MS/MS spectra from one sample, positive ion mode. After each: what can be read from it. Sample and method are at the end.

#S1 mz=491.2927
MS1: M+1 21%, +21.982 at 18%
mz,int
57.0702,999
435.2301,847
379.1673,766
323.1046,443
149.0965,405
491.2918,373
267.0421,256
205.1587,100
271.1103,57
C28H44O5P+; most likely C28H43O5P as [M+H]+. No structure assigned. RT 52 s. Energy setting: 30.
Fragment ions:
491.2918 precursor
435.2301 C24H36O5P+ (loss of C4H8)
379.1673 C20H28O5P+
323.1046 C16H20O5P+
271.1103 C13H20O4P+
267.0421 C12H12O5P+
205.1587 C14H21O+
149.0965 C10H13O+
57.0702 C4H9+

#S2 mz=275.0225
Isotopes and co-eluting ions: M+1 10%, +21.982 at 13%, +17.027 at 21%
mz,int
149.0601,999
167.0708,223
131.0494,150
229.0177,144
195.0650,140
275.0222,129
Best ion formula, uncertain: C10H11O7S+. RT 54 s. Energy setting: 30.
Fragment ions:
275.0222 precursor
229.0177 C9H9O5S+ (loss of CH2O2)
195.0650 C10H11O4+ (loss of SO3)
167.0708 C9H11O3+
149.0601 C9H9O2+
131.0494 C9H7O+

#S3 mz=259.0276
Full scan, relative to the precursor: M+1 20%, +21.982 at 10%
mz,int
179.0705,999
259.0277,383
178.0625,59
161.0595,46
C10H11O6S+; most likely C10H10O6S as [M+H]+. No structure assigned. RT 55 s. Energy setting: 30.
Fragment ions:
259.0277 precursor
179.0705 C10H11O3+ (loss of SO3)
161.0595 C10H9O2+ (loss of H2O4S)

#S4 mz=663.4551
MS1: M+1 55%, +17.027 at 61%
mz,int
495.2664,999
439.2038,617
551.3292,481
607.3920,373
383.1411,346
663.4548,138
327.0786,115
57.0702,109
The ion is C42H64O4P+. Class: Organic phosphoric acids and derivatives. RT 56 s. Energy setting: 30.
Fragment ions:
663.4548 precursor
607.3920 C38H56O4P+ (loss of C4H8)
551.3292 C34H48O4P+
495.2664 C30H40O4P+
439.2038 C26H32O4P+
383.1411 C22H24O4P+
327.0786 C18H16O4P+
57.0702 C4H9+

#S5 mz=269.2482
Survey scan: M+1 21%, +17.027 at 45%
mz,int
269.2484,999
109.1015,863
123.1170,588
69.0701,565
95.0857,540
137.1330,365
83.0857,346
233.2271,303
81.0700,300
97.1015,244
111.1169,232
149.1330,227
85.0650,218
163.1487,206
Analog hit: FA 16:1 | [M+H]+ | delta +14.0157 | +CH2. Likely C17H32O2, observed as [M+H]+. Probably one more CH2 (methylated form or homolog); the site is not known. Treat the relationship as a lead only. RT 59 s. Energy setting: 30.
Fragment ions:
269.2484 precursor
233.2271 C17H29+ (loss of 2 H2O)
137.1330 C10H17+
123.1170 C9H15+
111.1169 C8H15+
109.1015 C8H13+
97.1015 C7H13+
95.0857 C7H11+
85.0650 C5H9O+
83.0857 C6H11+
81.0700 C6H9+
69.0701 C5H9+

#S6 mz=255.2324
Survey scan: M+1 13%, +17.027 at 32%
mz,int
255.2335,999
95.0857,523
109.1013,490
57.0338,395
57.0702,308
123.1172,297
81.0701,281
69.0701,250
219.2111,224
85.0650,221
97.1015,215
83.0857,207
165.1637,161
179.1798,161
C16H31O2+; most likely C16H30O2 as [M+H]+. No structure assigned. RT 59 s. Energy setting: 30.
Fragment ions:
255.2335 precursor
219.2111 C16H27+ (loss of 2 H2O)
179.1798 C13H23+ (loss of C3H8O2)
165.1637 C12H21+ (loss of C4H10O2)
123.1172 C9H15+
109.1013 C8H13+
97.1015 C7H13+
95.0857 C7H11+
85.0650 C5H9O+
83.0857 C6H11+
81.0701 C6H9+
69.0701 C5H9+
57.0702 C4H9+
57.0338 C3H5O+
Structure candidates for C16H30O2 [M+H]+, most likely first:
hexadecane-3,14-dione, CCC(=O)CCCCCCCCCCC(=O)CC 20%
not listed 80%

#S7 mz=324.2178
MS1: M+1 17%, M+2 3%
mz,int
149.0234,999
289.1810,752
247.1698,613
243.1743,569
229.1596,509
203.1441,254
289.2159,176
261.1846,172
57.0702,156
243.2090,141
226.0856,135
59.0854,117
C18H30NO4+; most likely C18H26O4 as [M+NH4]+. No structure assigned. RT 60 s. Energy setting: 30.
Fragment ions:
289.1810 C18H25O3+ (loss of H2O + NH3)
261.1846 C17H25O2+ (loss of CH5NO2)
247.1698 C16H23O2+ (loss of C2H7NO2)
243.1743 C17H23O+ (loss of CH7NO3)
229.1596 C16H21O+ (loss of C2H9NO3)
203.1441 C14H19O+
149.0234 C8H5O3+
59.0854 C4H11+
57.0702 C4H9+

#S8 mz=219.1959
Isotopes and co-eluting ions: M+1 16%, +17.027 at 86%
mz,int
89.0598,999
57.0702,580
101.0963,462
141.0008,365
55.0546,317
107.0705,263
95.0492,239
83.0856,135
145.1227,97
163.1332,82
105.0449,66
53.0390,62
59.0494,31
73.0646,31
The ion is C12H27O3+. Class: Organooxygen compounds. RT 60 s. Energy setting: 30.
Fragment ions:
163.1332 C8H19O3+ (loss of C4H8)
145.1227 C8H17O2+ (loss of C4H10O)
107.0705 C4H11O3+
101.0963 C6H13O+
83.0856 C6H11+
57.0702 C4H9+
55.0546 C4H7+
53.0390 C4H5+

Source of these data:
Species: Homo sapiens
Mass spectrometer: Thermo Q Exactive Plus Orbitrap
Sample: material: jejunum lumen supernatant; time: time point 11; method: HILIC, positive mode; factor: Time point 11
Project: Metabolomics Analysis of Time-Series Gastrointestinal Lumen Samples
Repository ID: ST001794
